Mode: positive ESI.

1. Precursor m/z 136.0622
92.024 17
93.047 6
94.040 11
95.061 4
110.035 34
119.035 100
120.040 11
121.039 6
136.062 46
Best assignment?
Composition C5H6N5+; not identified further. Likely class: Imidazopyrimidines. (p = 1.00). RT = 0.4 min.
Peak formulas, by exact mass: 92.024: C4H2N3+ (loss of CH4N2); 94.040: C4H4N3+ (loss of CH2N2); 119.035: C5H3N4+ (loss of NH3); 136.062: C5H6N5+ (precursor)

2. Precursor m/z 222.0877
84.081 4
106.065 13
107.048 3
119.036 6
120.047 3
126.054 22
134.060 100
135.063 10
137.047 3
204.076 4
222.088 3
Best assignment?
C10H12N3O3+; most likely C10H11N3O3 as [M+H]+. No structure assigned. (p = 0.90). RT = 3.3 min.
Peak formulas, by exact mass: 106.065: C7H8N+; 134.060: C8H8NO+ (loss of C2H4N2O2); 222.088: C10H12N3O3+ (precursor)

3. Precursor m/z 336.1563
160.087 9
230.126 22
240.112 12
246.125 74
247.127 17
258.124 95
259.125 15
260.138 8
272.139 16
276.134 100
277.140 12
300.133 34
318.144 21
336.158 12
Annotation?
C16H22N3O5+; most likely C16H21N3O5 as [M+H]+. No structure assigned. (p = 0.92). RT = 3.4 min.
Peak formulas, by exact mass: 160.087: C9H10N3+; 240.112: C11H16N2O4+•; 246.125: C13H16N3O2+ (loss of C3H6O3); 258.124: C14H16N3O2+ (loss of C2H6O3); 272.139: C15H18N3O2+ (loss of CH2O2 + H2O); 276.134: C14H18N3O3+ (loss of C2H4O2); 318.144: C16H20N3O4+ (loss of H2O); 336.158: C16H22N3O5+ (precursor)

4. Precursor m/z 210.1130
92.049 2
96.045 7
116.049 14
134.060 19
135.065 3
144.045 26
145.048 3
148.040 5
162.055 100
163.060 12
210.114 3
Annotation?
Composition C11H16NO3+; not identified further. (p = 0.99). RT = 3.5 min.
Peak formulas, by exact mass: 96.045: C5H6NO+; 116.049: C8H6N+ (loss of C3H10O3); 134.060: C8H8NO+ (loss of C3H8O2); 144.045: C9H6NO+ (loss of C2H10O2); 148.040: C8H6NO2+ (loss of C3H10O); 162.055: C9H8NO2+ (loss of C2H8O); 210.114: C11H16NO3+ (precursor)

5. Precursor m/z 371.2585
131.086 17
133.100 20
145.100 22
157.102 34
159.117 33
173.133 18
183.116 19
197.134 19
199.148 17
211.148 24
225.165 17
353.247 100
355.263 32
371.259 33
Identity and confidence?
Composition C24H35O3+; not identified further. Likely class: Steroids and steroid derivatives. (p = 1.00). RT = 5.0 min.
Peak formulas, by exact mass: 131.086: C10H11+; 133.100: C10H13+; 157.102: C12H13+; 159.117: C12H15+; 173.133: C13H17+; 183.116: C14H15+; 199.148: C15H19+; 211.148: C16H19+; 353.247: C24H33O2+ (loss of H2O); 371.259: C24H35O3+ (precursor)

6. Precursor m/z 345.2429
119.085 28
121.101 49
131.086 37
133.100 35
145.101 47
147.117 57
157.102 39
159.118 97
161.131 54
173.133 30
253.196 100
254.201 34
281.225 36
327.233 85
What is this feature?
Level 3: related to the [M+H-2H2O]+ ion of 1beta,3alpha,7alpha-Trihydroxy-5beta-cholan-24-oic Acid, CC(CCC(=O)O)C1CCC2C3C(O)CC4CC(O)CC(O)C4(C)C3CCC12C, with -C2H4 (-28.0313 Da). 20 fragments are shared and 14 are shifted. That gives C22H33O3+. The link is tentative. RT = 5.0 min.
Peak formulas, by exact mass: 121.101: C9H13+; 131.086: C10H11+; 145.101: C11H13+; 147.117: C11H15+; 157.102: C12H13+; 159.118: C12H15+; 173.133: C13H17+; 327.233: C22H31O2+ (loss of H2O)

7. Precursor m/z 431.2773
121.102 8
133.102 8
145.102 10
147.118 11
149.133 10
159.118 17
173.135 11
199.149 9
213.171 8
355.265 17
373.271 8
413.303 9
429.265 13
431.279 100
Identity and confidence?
Composition C24H40NaO5+; not identified further. (p = 0.99). RT = 5.7 min.
Peak formulas, by exact mass: 121.102: C9H13+; 133.102: C10H13+; 149.133: C11H17+; 159.118: C12H15+; 199.149: C15H19+; 355.265: C24H35O2+ (loss of H5NaO3); 373.271: C22H38NaO3+ (loss of C2H2O2); 431.279: C24H40NaO5+ (precursor)

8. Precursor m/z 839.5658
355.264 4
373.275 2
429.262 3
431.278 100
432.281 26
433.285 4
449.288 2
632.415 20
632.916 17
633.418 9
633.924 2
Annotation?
Composition C48H80NaO10+; not identified further. Likely class: Steroids and steroid derivatives. (p = 1.00). RT = 5.7 min

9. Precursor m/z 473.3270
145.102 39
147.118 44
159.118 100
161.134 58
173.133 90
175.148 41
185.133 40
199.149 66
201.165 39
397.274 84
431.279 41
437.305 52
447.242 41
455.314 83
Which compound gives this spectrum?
Composition C29H45O5+; not identified further. (p = 1.00). RT = 5.7 min.
Peak formulas, by exact mass: 145.102: C11H13+; 159.118: C12H15+; 161.134: C12H17+; 173.133: C13H17+; 175.148: C13H19+; 185.133: C14H17+; 199.149: C15H19+; 397.274: C26H37O3+ (loss of C3H8O2); 431.279: C26H39O5+ (loss of C3H6); 437.305: C29H41O3+ (loss of 2 H2O); 455.314: C29H43O4+ (loss of H2O)

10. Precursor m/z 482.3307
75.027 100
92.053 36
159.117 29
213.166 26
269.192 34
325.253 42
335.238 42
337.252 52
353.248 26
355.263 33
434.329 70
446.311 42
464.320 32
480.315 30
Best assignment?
C27H48NO4S+; most likely C27H47NO4S as [M+H]+. No structure assigned. Likely class: Steroids and steroid derivatives. (p = 0.93). RT = 5.8 min.
Peak formulas, by exact mass: 75.027: C3H7S+; 92.053: C3H10NS+; 159.117: C12H15+; 335.238: C24H31O+; 337.252: C24H33O+; 353.248: C24H33O2+; 355.263: C24H35O2+; 446.311: C27H44NO2S+ (loss of 2 H2O); 464.320: C27H46NO3S+ (loss of H2O)
Ranked candidates for C27H47NO4S [M+H]+: CSCCNC(=O)CCC(C)C1CCC2C3C(O)C(O)C4CC(O)CCC4(C)C3CCC12C, p=0.50; CSCCNC(=O)CCC(C)C1CCC2C3C(O)CC4CC(O)CCC4(C)C3CC(O)C12C, p=0.11; CSCCNC1CCC2(C)C(C1)CC(O)C1C2CC(O)C2(C)C(C(C)CCC(=O)O)CCC12, p=0.04; other, p=0.35

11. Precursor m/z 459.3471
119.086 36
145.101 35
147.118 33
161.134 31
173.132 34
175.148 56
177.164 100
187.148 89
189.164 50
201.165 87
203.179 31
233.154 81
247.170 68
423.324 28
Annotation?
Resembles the [M+H]+ spectrum of ilexgeninA (CC1CCC2(C(=O)O)CCC3(C)C(=CCC4C5(C)CCC(O)C(C)(C(=O)O)C5CCC43C)C2C1(C)O, m/z 503.3367); the precursor differs by -CO2. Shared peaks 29, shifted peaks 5. Formula C29H46O4, [M+H]+. The scaffold is a hypothesis. RT = 7.2 min.
Peak formulas, by exact mass: 119.086: C9H11+; 145.101: C11H13+; 147.118: C11H15+; 173.132: C13H17+; 175.148: C13H19+; 177.164: C13H21+; 187.148: C14H19+; 189.164: C14H21+; 201.165: C15H21+; 203.179: C15H23+; 247.170: C16H23O2+

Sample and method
Organism or sample type: Rattus norvegicus
Mass spectrometer: impact
Run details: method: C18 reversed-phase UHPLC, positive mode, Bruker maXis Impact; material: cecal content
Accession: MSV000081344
